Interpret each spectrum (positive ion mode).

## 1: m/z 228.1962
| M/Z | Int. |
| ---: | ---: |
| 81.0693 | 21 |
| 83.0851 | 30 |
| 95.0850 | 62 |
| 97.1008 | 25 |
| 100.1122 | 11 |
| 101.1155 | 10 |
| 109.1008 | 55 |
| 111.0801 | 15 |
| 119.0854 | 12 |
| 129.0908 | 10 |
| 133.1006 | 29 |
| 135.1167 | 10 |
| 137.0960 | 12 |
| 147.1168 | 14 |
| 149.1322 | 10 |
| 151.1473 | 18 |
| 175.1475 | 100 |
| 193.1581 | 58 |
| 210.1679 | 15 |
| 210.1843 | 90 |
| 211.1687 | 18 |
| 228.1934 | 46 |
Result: Likely formula C13H25NO2 ([M+H]+, ion C13H26NO2+). Likely class: Fatty Acyls. tR 426 s.
Structure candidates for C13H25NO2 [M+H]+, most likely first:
  13-aminotridec-8-enoic acid, NCCCCC=CCCCCCCC(=O)O, p=32%
  other, p=68%
Fragment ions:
  81.0693: C6H9+ loss of C7H17NO2
  83.0851: C6H11+ loss of C7H15NO2
  95.0850: C7H11+ loss of C6H15NO2
  97.1008: C7H13+ loss of C6H13NO2
  100.1122: C6H14N+ loss of C7H12O2
  109.1008: C8H13+ loss of C5H13NO2
  111.0801: C7H11O+ loss of C6H15NO
  119.0854: C9H11+ loss of C4H15NO2
  129.0908: C7H13O2+ loss of C6H13N
  133.1006: C10H13+ loss of C3H13NO2
  135.1167: C10H15+ loss of C3H11NO2
  147.1168: C11H15+ loss of C2H11NO2
  149.1322: C11H17+ loss of C2H9NO2
  151.1473: C11H19+ loss of C2H7NO2
  175.1475: C13H19+ loss of 2 H2O + NH3
  193.1581: C13H21O+ loss of H2O + NH3
  210.1843: C13H24NO+ loss of H2O
  211.1687: C13H23O2+ loss of NH3
  228.1934: C13H26NO2+ (precursor)

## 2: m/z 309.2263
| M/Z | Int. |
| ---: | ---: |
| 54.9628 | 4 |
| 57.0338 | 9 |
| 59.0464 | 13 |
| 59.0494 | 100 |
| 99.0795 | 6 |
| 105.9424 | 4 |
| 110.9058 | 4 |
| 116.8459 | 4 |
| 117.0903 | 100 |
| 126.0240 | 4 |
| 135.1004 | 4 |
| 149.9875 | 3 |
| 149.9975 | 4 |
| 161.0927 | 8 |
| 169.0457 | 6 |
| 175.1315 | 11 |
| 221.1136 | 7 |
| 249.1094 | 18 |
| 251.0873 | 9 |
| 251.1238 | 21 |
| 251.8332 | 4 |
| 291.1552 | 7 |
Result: Likely formula C15H32O6 ([M+H]+, ion C15H33O6+). Likely class: Organooxygen compounds. tR 298 s.
Structure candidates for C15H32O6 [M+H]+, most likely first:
  PPG (5), CC(O)COC(C)COC(C)COC(C)COC(C)CO, p=30%
  CC(O)COCC(C)OC(C)COCC(C)OC(C)CO, p=6%
  CC(O)COC(C)COCC(C)OCC(C)OCC(C)O, p=5%
  other, p=59%
Fragment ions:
  57.0338: C3H5O+
  59.0494: C3H7O+
  99.0795: C6H11O+
  117.0903: C6H13O2+ loss of C9H20O4
  135.1004: C6H15O3+ loss of C9H18O3
  175.1315: C9H19O3+ loss of C6H14O3

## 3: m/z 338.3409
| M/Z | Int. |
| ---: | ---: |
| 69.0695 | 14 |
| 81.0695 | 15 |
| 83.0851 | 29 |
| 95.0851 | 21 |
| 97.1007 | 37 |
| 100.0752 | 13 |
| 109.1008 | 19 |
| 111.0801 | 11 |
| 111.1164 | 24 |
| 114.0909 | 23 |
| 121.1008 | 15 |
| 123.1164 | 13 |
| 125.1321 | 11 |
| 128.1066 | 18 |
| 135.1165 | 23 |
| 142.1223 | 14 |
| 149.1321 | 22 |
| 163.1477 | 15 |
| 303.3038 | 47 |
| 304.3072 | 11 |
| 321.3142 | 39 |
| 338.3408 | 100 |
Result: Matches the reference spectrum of FA 22:1 amide: C22H43NO, ion [M+H]+. Compound class: fatty acid amide. tR 690 s.
Fragment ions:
  81.0695: C6H9+
  83.0851: C6H11+
  95.0851: C7H11+
  97.1007: C7H13+
  100.0752: C5H10NO+
  109.1008: C8H13+
  111.0801: C7H11O+
  111.1164: C8H15+
  114.0909: C6H12NO+
  121.1008: C9H13+
  123.1164: C9H15+
  125.1321: C9H17+
  128.1066: C7H14NO+
  135.1165: C10H15+
  142.1223: C8H16NO+ loss of C14H28
  149.1321: C11H17+ loss of C11H27NO
  163.1477: C12H19+ loss of C10H25NO
  303.3038: C22H39+ loss of H2O + NH3
  321.3142: C22H41O+ loss of NH3
  338.3408: C22H44NO+ (precursor)

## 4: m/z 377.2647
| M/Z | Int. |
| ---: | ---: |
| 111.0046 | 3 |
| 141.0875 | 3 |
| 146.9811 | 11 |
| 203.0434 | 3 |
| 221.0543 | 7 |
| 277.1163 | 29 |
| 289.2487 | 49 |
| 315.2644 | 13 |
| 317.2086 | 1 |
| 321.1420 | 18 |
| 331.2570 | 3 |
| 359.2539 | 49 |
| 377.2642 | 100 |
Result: Likely formula C21H38O4 ([M+Na]+, ion C21H38NaO4+). tR 568 s.
Fragment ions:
  111.0046: C3H4NaO3+
  141.0875: C6H14NaO2+
  289.2487: C18H34NaO+ loss of C3H4O3
  315.2644: C20H36NaO+ loss of CH2O3
  359.2539: C21H36NaO3+ loss of H2O
  377.2642: C21H38NaO4+ (precursor)

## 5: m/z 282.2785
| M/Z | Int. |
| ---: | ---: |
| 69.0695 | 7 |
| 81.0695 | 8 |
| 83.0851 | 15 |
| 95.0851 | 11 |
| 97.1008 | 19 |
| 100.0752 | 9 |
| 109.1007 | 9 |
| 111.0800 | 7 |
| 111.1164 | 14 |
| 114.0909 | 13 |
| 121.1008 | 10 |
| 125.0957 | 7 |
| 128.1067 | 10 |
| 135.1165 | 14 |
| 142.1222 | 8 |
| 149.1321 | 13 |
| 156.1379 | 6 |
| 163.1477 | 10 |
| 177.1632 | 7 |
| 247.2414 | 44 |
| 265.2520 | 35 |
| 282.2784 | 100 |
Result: Likely formula C18H35NO ([M+H]+, ion C18H36NO+). Likely class: Fatty Acyls. tR 637 s.
Fragment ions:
  69.0695: C5H9+
  81.0695: C6H9+
  83.0851: C6H11+ loss of C12H25NO
  95.0851: C7H11+ loss of C11H25NO
  97.1008: C7H13+ loss of C11H23NO
  100.0752: C5H10NO+ loss of C13H26
  109.1007: C8H13+ loss of C10H23NO
  111.0800: C7H11O+ loss of C11H25N
  111.1164: C8H15+ loss of C10H21NO
  114.0909: C6H12NO+ loss of C12H24
  121.1008: C9H13+ loss of C9H23NO
  125.0957: C8H13O+ loss of C10H23N
  128.1067: C7H14NO+ loss of C11H22
  135.1165: C10H15+ loss of C8H21NO
  142.1222: C8H16NO+ loss of C10H20
  149.1321: C11H17+ loss of C7H19NO
  156.1379: C9H18NO+ loss of C9H18
  247.2414: C18H31+ loss of H2O + NH3
  265.2520: C18H33O+ loss of NH3
  282.2784: C18H36NO+ (precursor)

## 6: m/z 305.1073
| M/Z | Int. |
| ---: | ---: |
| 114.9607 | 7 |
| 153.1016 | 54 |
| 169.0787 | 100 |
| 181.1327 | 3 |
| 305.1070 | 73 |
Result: diazinon, CCOP(=S)(OCC)Oc1cc(C)nc(C(C)C)n1; C12H21N2O3PS, [M+H]+. No standard was run. Likely class: Carboxylic acids and derivatives. tR 560 s.
Structure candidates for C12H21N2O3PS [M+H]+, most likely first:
  diazinon, CCOP(=S)(OCC)Oc1cc(C)nc(C(C)C)n1, p=93%
  other, p=7%
Fragment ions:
  114.9607: H4O3PS+ loss of C12H18N2
  169.0787: C8H13N2S+ loss of C4H9O3P
  305.1070: C12H22N2O3PS+ (precursor)

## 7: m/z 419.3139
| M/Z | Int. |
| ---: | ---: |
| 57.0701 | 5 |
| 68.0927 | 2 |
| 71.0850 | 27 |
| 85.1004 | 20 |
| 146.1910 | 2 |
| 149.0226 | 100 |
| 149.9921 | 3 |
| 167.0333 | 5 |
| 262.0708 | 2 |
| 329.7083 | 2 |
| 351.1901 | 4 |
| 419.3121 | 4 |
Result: Level 4: C26H42O4 | [M+H]+. tR 698 s.
Fragment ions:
  57.0701: C4H9+
  71.0850: C5H11+
  85.1004: C6H13+
  149.0226: C8H5O3+
  167.0333: C8H7O4+
  419.3121: C26H43O4+ (precursor)

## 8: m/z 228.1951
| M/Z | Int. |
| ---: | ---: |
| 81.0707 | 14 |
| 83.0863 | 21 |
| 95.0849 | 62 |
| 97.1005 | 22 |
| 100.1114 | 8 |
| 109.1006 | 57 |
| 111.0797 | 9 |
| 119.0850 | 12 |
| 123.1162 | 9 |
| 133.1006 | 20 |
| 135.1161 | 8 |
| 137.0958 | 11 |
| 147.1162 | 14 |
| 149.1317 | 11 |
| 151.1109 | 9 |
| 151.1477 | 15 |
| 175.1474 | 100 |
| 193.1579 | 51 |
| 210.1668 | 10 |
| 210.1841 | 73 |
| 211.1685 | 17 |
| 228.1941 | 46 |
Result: Composition C13H26NO2+; not identified further. Likely class: Fatty Acyls. tR 644 s.
Fragment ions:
  95.0849: C7H11+ loss of C6H15NO2
  97.1005: C7H13+ loss of C6H13NO2
  100.1114: C6H14N+ loss of C7H12O2
  109.1006: C8H13+ loss of C5H13NO2
  111.0797: C7H11O+ loss of C6H15NO
  119.0850: C9H11+ loss of C4H15NO2
  123.1162: C9H15+ loss of C4H11NO2
  133.1006: C10H13+ loss of C3H13NO2
  135.1161: C10H15+ loss of C3H11NO2
  147.1162: C11H15+ loss of C2H11NO2
  149.1317: C11H17+ loss of C2H9NO2
  151.1109: C10H15O+ loss of C3H11NO
  151.1477: C11H19+ loss of C2H7NO2
  175.1474: C13H19+ loss of 2 H2O + NH3
  193.1579: C13H21O+ loss of H2O + NH3
  210.1841: C13H24NO+ loss of H2O
  211.1685: C13H23O2+ loss of NH3
  228.1941: C13H26NO2+ (precursor)

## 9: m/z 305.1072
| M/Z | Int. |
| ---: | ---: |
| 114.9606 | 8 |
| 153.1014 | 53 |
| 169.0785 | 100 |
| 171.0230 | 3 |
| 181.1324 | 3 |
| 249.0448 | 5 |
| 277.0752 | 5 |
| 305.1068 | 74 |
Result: diazinon, CCOP(=S)(OCC)Oc1cc(C)nc(C(C)C)n1; C12H21N2O3PS, [M+H]+. No standard was run. Likely class: Carboxylic acids and derivatives. tR 574 s.
Structure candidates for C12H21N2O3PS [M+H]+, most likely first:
  diazinon, CCOP(=S)(OCC)Oc1cc(C)nc(C(C)C)n1, p=93%
  other, p=7%
Fragment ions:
  114.9606: H4O3PS+ loss of C12H18N2
  169.0785: C8H13N2S+ loss of C4H9O3P
  249.0448: C8H14N2O3PS+ loss of C4H8
  277.0752: C10H18N2O3PS+ loss of C2H4
  305.1068: C12H22N2O3PS+ (precursor)

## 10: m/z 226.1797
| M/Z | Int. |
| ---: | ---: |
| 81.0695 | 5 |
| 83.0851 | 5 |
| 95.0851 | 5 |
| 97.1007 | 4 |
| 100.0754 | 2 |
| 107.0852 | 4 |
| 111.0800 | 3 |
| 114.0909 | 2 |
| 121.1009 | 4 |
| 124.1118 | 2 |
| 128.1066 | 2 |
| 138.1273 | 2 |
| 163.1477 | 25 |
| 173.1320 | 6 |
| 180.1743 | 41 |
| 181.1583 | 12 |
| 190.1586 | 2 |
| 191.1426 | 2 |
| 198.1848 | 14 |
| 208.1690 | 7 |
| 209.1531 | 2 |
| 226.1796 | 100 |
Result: Composition C13H24NO2+; not identified further. tR 385 s.
Fragment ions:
  81.0695: C6H9+ loss of C7H15NO2
  83.0851: C6H11+ loss of C7H13NO2
  95.0851: C7H11+ loss of C6H13NO2
  97.1007: C7H13+ loss of C6H11NO2
  100.0754: C5H10NO+ loss of C8H14O
  107.0852: C8H11+ loss of C5H13NO2
  111.0800: C7H11O+ loss of C6H13NO
  114.0909: C6H12NO+ loss of C7H12O
  121.1009: C9H13+ loss of C4H11NO2
  124.1118: C8H14N+ loss of C5H10O2
  128.1066: C7H14NO+ loss of C6H10O
  138.1273: C9H16N+ loss of C4H8O2
  163.1477: C12H19+ loss of CH5NO2
  173.1320: C13H17+ loss of 2 H2O + NH3
  180.1743: C12H22N+ loss of CH2O2
  181.1583: C12H21O+ loss of CH3NO
  190.1586: C13H20N+ loss of 2 H2O
  191.1426: C13H19O+ loss of H2O + NH3
  198.1848: C12H24NO+ loss of CO
  208.1690: C13H22NO+ loss of H2O
  209.1531: C13H21O2+ loss of NH3
  226.1796: C13H24NO2+ (precursor)

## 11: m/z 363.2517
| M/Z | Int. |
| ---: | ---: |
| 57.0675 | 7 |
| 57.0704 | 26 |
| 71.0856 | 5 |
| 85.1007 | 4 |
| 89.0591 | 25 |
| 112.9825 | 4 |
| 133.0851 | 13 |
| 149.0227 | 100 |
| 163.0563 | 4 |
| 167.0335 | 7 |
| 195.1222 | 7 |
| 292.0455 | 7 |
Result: Likely formula C22H34O4 ([M+H]+, ion C22H35O4+). Likely class: Benzene and substituted derivatives. tR 654 s.
Structure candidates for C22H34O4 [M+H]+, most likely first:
  Diisoheptyl phthalate, CC(C)CCCCOC(=O)c1ccccc1C(=O)OCCCCC(C)C, p=20%
  Diheptyl phthalate, CCCCCCCOC(=O)c1ccccc1C(=O)OCCCCCCC, p=20%
  bis(2,4-dimethylpentan-3-yl) benzene-1,2-dicarboxylate, CC(C)C(OC(=O)c1ccccc1C(=O)OC(C(C)C)C(C)C)C(C)C, p=5%
  other, p=55%
Fragment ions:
  57.0704: C4H9+
  71.0856: C5H11+
  85.1007: C6H13+
  149.0227: C8H5O3+
  167.0335: C8H7O4+ loss of C14H28

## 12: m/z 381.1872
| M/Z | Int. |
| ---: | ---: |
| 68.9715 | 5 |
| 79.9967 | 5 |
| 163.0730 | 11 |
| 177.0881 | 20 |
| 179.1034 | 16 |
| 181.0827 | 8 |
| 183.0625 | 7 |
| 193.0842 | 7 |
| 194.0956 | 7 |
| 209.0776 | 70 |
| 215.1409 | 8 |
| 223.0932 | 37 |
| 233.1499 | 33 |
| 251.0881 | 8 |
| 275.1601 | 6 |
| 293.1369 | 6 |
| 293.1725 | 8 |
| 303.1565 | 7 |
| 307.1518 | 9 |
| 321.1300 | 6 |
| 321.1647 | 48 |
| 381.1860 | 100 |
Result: Likely formula C18H30O7 ([M+Na]+, ion C18H30NaO7+). tR 366 s.
Fragment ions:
  163.0730: C8H12NaO2+
  177.0881: C9H14NaO2+
  179.1034: C9H16NaO2+
  181.0827: C8H14NaO3+
  183.0625: C7H12NaO4+ loss of C11H18O3
  193.0842: C11H13O3+ loss of C7H17NaO4
  209.0776: C9H14NaO4+ loss of C9H16O3
  223.0932: C10H16NaO4+ loss of C8H14O3
  233.1499: C13H22NaO2+ loss of C5H8O5
  251.0881: C11H16NaO5+ loss of C7H14O2
  275.1601: C15H24NaO3+ loss of C3H6O4
  293.1369: C16H21O5+ loss of C2H9NaO2
  293.1725: C17H25O4+ loss of CH5NaO3
  307.1518: C17H23O5+ loss of CH7NaO2
  321.1300: C15H22NaO6+ loss of C3H8O
  321.1647: C16H26NaO5+ loss of C2H4O2
  381.1860: C18H30NaO7+ (precursor)

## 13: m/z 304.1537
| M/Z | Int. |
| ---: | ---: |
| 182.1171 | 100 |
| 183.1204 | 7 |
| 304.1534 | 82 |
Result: Level 2: Cocaine | C17H21NO4 | [M+H]+ | COC(=O)C1C(OC(=O)c2ccccc2)CC2CCC1N2C. Class: Benzene and substituted derivatives. tR 252 s.
Fragment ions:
  182.1171: C10H16NO2+ (piece *C1CC2CCC(C1C(=O)OC)N2C)
  304.1534: C17H22NO4+ (precursor)

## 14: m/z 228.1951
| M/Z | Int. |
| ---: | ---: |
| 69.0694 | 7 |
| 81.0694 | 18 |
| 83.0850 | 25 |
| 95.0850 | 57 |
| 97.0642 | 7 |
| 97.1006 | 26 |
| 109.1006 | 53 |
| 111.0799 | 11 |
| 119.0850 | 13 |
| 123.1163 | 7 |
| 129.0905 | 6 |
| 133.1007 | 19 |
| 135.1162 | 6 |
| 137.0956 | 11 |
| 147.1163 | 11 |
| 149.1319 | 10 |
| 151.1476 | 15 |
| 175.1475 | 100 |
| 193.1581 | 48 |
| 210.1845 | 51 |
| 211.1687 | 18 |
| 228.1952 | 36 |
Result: Composition C13H26NO2+; not identified further. Likely class: Fatty Acyls. tR 646 s.
Fragment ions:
  69.0694: C5H9+ loss of C8H17NO2
  81.0694: C6H9+ loss of C7H17NO2
  83.0850: C6H11+ loss of C7H15NO2
  95.0850: C7H11+ loss of C6H15NO2
  97.0642: C6H9O+ loss of C7H17NO
  97.1006: C7H13+ loss of C6H13NO2
  109.1006: C8H13+ loss of C5H13NO2
  111.0799: C7H11O+ loss of C6H15NO
  119.0850: C9H11+ loss of C4H15NO2
  123.1163: C9H15+ loss of C4H11NO2
  129.0905: C7H13O2+ loss of C6H13N
  133.1007: C10H13+ loss of C3H13NO2
  135.1162: C10H15+ loss of C3H11NO2
  147.1163: C11H15+ loss of C2H11NO2
  149.1319: C11H17+ loss of C2H9NO2
  151.1476: C11H19+ loss of C2H7NO2
  175.1475: C13H19+ loss of 2 H2O + NH3
  193.1581: C13H21O+ loss of H2O + NH3
  210.1845: C13H24NO+ loss of H2O
  211.1687: C13H23O2+ loss of NH3
  228.1952: C13H26NO2+ (precursor)

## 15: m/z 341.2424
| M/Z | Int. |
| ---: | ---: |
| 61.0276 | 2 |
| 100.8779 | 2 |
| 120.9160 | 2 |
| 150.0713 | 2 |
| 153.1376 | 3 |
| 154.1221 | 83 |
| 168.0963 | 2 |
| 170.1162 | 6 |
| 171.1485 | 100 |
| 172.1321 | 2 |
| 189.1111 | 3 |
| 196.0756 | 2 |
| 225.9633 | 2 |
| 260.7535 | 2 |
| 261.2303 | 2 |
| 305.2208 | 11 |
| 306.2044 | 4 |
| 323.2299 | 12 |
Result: Likely formula C18H32N2O4 ([M+H]+, ion C18H33N2O4+). tR 333 s.
Fragment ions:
  154.1221: C9H16NO+ loss of C9H17NO3
  170.1162: C9H16NO2+ loss of C9H17NO2
  171.1485: C9H19N2O+ loss of C9H14O3
  305.2208: C18H29N2O2+ loss of 2 H2O

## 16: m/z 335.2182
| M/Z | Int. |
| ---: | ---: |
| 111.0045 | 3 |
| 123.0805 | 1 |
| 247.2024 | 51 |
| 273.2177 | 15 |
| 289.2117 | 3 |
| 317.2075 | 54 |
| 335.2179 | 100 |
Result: Likely formula C18H32O4 ([M+Na]+, ion C18H32NaO4+). tR 513 s.
Fragment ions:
  111.0045: C3H4NaO3+
  247.2024: C15H28NaO+ loss of C3H4O3
  273.2177: C17H30NaO+ loss of CH2O3
  289.2117: C17H30NaO2+ loss of CH2O2
  317.2075: C18H30NaO3+ loss of H2O
  335.2179: C18H32NaO4+ (precursor)

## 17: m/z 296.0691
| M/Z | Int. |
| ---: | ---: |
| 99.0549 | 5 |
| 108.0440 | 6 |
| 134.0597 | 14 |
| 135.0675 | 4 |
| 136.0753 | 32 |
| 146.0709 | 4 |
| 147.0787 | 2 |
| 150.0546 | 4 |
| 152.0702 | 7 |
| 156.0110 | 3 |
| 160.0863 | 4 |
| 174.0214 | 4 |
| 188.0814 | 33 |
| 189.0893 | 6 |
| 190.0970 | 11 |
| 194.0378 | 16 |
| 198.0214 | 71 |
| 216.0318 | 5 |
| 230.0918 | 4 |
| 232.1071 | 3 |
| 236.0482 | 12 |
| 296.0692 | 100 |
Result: Level 2: Acetyl-sulfamethoxazole | C12H13N3O4S | [M+H]+ | CC(=O)Nc1ccc(S(=O)(=O)Nc2cc(C)on2)cc1. Compound class: Benzene and substituted derivatives. tR 283 s.
Fragment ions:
  99.0549: C4H7N2O+ (piece *Nc1cc(C)on1)
  108.0440: C6H6NO+ loss of C6H8N2O3S
  134.0597: C8H8NO+ (piece *c1ccc(NC(C)=O)cc1)
  136.0753: C8H10NO+ (piece *c1ccc(NC(C)=O)cc1)
  146.0709: C8H8N3+ loss of C4H6O4S
  150.0546: C8H8NO2+ loss of C4H6N2O2S
  156.0110: C6H6NO2S+ loss of C6H8N2O2
  160.0863: C9H10N3+ loss of C3H4O4S
  188.0814: C10H10N3O+ loss of C2H4O3S
  190.0970: C10H12N3O+ loss of C2H2O3S
  194.0378: C8H8N3OS+ loss of C4H6O3
  198.0214: C8H8NO3S+ (piece *S(=O)(=O)c1ccc(NC(C)=O)cc1)
  230.0918: C12H12N3O2+ loss of H2O2S
  232.1071: C12H14N3O2+ loss of O2S
  236.0482: C10H10N3O2S+ loss of C2H4O2
  296.0692: C12H14N3O4S+ (precursor)

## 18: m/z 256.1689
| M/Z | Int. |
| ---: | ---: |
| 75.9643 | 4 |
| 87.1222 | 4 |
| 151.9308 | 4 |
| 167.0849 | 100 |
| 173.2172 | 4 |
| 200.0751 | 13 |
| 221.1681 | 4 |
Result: Composition C17H22NO+; not identified further. Likely class: Benzene and substituted derivatives. tR 454 s.
Fragment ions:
  167.0849: C13H11+ loss of C4H11NO

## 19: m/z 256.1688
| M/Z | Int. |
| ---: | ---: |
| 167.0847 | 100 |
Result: Composition C17H22NO+; not identified further. Likely class: Benzene and substituted derivatives. tR 369 s.
Fragment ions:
  167.0847: C13H11+ loss of C4H11NO

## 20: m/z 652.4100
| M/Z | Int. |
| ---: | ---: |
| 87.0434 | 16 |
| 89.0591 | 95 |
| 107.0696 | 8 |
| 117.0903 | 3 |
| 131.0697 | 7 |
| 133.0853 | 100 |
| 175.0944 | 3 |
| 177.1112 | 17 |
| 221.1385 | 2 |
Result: Formula C28H58O15, ion [M+NH4]+. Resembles HO-PEG14-OH (OCCOCCOCCOCCOCCOCCOCCOCCOCCOCCOCCOCCOCCOCCO) but not peak for peak; possibly an isomer. tR 256 s.
Fragment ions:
  87.0434: C4H7O2+
  89.0591: C4H9O2+
  117.0903: C6H13O2+
  131.0697: C6H11O3+
  133.0853: C6H13O3+
  177.1112: C8H17O4+

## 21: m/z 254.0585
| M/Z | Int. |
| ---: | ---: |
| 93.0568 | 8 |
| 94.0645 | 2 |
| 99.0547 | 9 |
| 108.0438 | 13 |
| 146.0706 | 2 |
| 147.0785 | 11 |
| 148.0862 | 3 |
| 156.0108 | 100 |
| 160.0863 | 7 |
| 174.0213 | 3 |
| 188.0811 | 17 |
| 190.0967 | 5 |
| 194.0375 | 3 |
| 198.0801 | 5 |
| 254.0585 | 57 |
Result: Likely formula C10H11N3O3S ([M+H]+, ion C10H12N3O3S+). Likely class: Benzene and substituted derivatives. tR 253 s.
Fragment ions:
  99.0547: C4H7N2O+ loss of C6H5NO2S
  108.0438: C6H6NO+ loss of C4H6N2O2S
  147.0785: C8H9N3+•
  156.0108: C6H6NO2S+ loss of C4H6N2O
  160.0863: C9H10N3+ loss of CH2O3S
  188.0811: C10H10N3O+ loss of H2O2S
  190.0967: C10H12N3O+ loss of O2S
  254.0585: C10H12N3O3S+ (precursor)

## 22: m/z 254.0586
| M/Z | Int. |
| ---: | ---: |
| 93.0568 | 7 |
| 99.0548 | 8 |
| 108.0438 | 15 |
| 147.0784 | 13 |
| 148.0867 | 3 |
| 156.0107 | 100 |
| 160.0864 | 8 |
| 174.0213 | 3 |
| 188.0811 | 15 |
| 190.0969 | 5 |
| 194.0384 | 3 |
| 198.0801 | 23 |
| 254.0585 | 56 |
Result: Likely formula C10H11N3O3S ([M+H]+, ion C10H12N3O3S+). Likely class: Benzene and substituted derivatives. tR 266 s.
Fragment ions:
  99.0548: C4H7N2O+ loss of C6H5NO2S
  108.0438: C6H6NO+ loss of C4H6N2O2S
  147.0784: C8H9N3+•
  156.0107: C6H6NO2S+ loss of C4H6N2O
  160.0864: C9H10N3+ loss of CH2O3S
  188.0811: C10H10N3O+ loss of H2O2S
  190.0969: C10H12N3O+ loss of O2S
  254.0585: C10H12N3O3S+ (precursor)

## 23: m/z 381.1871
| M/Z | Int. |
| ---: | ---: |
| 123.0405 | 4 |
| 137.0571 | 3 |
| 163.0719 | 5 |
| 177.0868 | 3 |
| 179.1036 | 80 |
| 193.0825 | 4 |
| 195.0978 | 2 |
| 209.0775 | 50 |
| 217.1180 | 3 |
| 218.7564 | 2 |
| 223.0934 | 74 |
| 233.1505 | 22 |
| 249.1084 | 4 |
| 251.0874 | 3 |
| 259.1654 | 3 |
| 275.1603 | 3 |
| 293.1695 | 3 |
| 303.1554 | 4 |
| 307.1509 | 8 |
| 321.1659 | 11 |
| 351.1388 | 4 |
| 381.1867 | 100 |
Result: Likely formula C18H30O7 ([M+Na]+, ion C18H30NaO7+). tR 380 s.
Fragment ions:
  123.0405: C5H8NaO2+
  163.0719: C8H12NaO2+
  177.0868: C9H14NaO2+
  179.1036: C9H16NaO2+
  193.0825: C9H14NaO3+ loss of C9H16O4
  209.0775: C9H14NaO4+ loss of C9H16O3
  223.0934: C10H16NaO4+ loss of C8H14O3
  233.1505: C13H22NaO2+ loss of C5H8O5
  249.1084: C12H18NaO4+ loss of C6H12O3
  303.1554: C16H24NaO4+ loss of C2H6O3
  307.1509: C15H24NaO5+ loss of C3H6O2
  321.1659: C16H26NaO5+ loss of C2H4O2
  351.1388: C16H24NaO7+ loss of C2H6
  381.1867: C18H30NaO7+ (precursor)

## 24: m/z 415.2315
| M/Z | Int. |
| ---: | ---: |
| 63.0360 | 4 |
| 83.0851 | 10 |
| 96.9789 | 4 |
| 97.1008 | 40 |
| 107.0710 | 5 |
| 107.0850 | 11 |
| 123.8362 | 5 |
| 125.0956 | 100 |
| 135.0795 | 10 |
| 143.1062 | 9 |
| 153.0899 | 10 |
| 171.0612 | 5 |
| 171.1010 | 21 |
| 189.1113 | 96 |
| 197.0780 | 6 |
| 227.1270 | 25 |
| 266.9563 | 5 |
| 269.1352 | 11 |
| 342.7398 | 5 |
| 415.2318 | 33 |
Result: Composition C21H35O8+; not identified further. tR 410 s.
Fragment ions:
  83.0851: C6H11+
  97.1008: C7H13+
  107.0850: C8H11+
  125.0956: C8H13O+
  135.0795: C9H11O+
  143.1062: C8H15O2+
  153.0899: C9H13O2+
  171.1010: C9H15O3+
  189.1113: C9H17O4+
  227.1270: C12H19O4+ loss of C9H16O4
  415.2318: C21H35O8+ (precursor)

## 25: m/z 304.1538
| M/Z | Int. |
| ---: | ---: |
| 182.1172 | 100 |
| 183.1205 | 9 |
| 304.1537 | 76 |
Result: Level 2: Cocaine | C17H21NO4 | [M+H]+ | C(=O)(OC)C1C(OC(=O)c2ccccc2)CC2CCC1N2C. Class: Benzenoids / Benzene and substituted derivatives. tR 251 s.
Fragment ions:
  182.1172: C10H16NO2+ (piece *C1CC2CCC(C1C(=O)OC)N2C)
  304.1537: C17H22NO4+ (precursor)

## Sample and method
Instrument: LTQ Orbitrap Elite
Material: sea spray aerosol on filter
Run type: standard
Dataset: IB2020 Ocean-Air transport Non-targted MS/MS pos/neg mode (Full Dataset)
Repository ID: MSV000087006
